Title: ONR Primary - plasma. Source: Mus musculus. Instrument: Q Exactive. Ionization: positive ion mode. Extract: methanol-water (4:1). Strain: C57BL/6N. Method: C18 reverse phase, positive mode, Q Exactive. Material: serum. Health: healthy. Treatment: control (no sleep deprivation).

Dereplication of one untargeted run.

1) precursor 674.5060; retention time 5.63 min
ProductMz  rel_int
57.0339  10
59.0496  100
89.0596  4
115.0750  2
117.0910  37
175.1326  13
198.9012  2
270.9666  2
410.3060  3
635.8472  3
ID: C33H68O12, seen as [M+NH4]+; assigned to PPG (11), CC(O)COC(C)COC(C)COC(C)COC(C)COC(C)COC(C)COC(C)COC(C)COC(C)COC(C)CO. Class: Organooxygen compounds.
Chance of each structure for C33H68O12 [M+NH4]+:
  0.93 PPG (11), CC(O)COC(C)COC(C)COC(C)COC(C)COC(C)COC(C)COC(C)COC(C)COC(C)COC(C)CO
  0.07 not listed

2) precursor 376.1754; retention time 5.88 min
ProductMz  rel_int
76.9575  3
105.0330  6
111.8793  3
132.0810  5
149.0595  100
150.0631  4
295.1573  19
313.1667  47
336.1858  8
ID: Ion formula C20H26NO6+; adduct and structure open. Class: Benzene and substituted derivatives.

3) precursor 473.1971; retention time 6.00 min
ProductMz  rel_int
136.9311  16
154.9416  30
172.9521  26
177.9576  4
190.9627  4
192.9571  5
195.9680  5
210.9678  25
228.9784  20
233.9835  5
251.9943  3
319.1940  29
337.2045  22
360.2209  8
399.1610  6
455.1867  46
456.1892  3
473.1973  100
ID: No confident match or formula.

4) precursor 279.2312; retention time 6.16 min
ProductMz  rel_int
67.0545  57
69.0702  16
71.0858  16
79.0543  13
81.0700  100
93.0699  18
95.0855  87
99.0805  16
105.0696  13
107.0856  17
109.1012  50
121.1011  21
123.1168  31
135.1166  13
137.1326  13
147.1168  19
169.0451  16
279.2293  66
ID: C18H32O3, seen as [M+H-H2O]+: FA 18:2;O. Belongs to fatty acid.

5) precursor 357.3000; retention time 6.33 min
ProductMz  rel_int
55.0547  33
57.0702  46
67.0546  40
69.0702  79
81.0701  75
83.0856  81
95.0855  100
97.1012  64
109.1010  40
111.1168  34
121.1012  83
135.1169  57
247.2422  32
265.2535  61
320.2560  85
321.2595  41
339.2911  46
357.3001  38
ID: Lipid MG 18:1 (C21H40O4, [M+H]+); chains and positions are not fixed.

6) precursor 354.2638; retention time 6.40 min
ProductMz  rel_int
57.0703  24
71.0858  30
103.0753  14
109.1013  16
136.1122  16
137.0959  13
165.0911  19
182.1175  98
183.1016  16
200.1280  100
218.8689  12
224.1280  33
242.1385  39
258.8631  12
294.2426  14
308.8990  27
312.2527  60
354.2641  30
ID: Ion formula C20H36NO4+; adduct and structure open.

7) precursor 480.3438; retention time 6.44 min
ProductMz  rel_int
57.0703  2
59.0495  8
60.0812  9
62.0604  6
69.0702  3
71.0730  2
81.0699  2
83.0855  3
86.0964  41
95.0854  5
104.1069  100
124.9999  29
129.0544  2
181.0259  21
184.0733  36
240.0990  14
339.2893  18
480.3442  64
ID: Ion formula C24H51NO6P+; adduct and structure open. Class: Glycerophospholipids.

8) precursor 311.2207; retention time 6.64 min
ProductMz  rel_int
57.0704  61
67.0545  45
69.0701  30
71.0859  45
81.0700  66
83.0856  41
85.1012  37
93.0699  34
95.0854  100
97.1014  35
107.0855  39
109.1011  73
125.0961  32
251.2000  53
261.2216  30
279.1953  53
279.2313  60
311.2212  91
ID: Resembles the [M+H]+ spectrum of FA 18:2;O (m/z 297.2424); the precursor differs by +O -H2. That gives C18H30O4 ([M+H]+). Reads as CH2 oxidized to a carbonyl. The formula is firmer than the structure.

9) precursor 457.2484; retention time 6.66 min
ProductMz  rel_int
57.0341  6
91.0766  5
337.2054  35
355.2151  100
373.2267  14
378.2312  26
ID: No confident match or formula.

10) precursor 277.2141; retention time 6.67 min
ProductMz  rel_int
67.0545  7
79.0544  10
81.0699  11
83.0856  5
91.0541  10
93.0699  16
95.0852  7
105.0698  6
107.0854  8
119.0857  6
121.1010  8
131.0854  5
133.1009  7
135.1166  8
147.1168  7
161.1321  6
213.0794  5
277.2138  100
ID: Ion formula C16H30NaO2+; adduct and structure open. This ion alone may not settle the call.

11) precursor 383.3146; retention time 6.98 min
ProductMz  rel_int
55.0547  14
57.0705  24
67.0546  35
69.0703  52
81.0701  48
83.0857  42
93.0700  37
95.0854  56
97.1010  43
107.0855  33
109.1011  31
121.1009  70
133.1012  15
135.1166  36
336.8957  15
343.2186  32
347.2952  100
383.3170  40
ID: Ion formula C23H43O4+; adduct and structure open.
Chance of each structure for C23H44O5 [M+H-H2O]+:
  0.04 12-hydroxytricosanedioic acid, O=C(O)CCCCCCCCCCC(O)CCCCCCCCCCC(=O)O
  0.96 not listed

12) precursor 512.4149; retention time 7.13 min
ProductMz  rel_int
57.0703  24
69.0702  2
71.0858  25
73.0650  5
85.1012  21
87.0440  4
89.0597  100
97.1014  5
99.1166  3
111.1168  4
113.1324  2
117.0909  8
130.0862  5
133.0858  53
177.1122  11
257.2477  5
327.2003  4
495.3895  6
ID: Ion formula C26H58NO8+; adduct and structure open. Class: Organooxygen compounds.

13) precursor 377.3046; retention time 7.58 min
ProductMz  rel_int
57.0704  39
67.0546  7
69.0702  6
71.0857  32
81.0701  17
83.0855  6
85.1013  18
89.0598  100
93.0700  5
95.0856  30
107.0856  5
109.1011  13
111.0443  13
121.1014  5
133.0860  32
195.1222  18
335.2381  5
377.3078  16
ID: Ion formula C24H41O3+; adduct and structure open.

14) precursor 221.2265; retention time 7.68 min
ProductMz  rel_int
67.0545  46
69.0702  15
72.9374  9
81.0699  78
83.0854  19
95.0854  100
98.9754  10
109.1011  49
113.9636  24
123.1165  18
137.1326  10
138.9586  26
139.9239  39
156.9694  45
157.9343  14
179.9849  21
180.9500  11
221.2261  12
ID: Ion formula C16H29+; adduct and structure open.

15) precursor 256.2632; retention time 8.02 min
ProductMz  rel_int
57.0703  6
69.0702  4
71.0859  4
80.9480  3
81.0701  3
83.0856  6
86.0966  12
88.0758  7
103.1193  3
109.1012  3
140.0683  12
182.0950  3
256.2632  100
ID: Ion formula C16H34NO+; adduct and structure open.

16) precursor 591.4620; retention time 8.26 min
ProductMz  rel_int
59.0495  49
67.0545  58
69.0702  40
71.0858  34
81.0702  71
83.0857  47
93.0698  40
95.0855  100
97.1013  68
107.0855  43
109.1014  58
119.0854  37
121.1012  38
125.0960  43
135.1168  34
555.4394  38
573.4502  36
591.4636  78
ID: Tentative composition C36H63O6+.

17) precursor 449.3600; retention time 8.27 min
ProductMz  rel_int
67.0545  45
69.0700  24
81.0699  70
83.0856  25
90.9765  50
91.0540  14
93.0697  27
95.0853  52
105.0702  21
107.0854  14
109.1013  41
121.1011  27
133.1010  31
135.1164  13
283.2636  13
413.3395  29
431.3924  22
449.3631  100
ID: Ion formula C28H49O4+; adduct and structure open.

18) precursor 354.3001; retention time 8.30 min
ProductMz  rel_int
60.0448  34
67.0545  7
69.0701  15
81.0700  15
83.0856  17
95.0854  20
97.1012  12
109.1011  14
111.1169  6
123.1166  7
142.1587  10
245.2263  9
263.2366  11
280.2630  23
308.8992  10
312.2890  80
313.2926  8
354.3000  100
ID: Ion formula C21H40NO3+; adduct and structure open.

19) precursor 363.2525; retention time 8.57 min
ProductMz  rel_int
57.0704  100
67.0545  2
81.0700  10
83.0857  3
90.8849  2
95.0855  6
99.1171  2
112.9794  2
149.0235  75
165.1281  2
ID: Ion formula C22H35O4+; adduct and structure open. Class: Benzene and substituted derivatives.

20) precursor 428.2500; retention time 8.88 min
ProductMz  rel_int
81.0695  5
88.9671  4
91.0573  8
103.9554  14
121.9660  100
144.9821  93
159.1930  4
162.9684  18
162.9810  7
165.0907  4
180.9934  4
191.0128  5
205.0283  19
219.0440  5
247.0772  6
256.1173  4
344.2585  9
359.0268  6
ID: Not annotated.
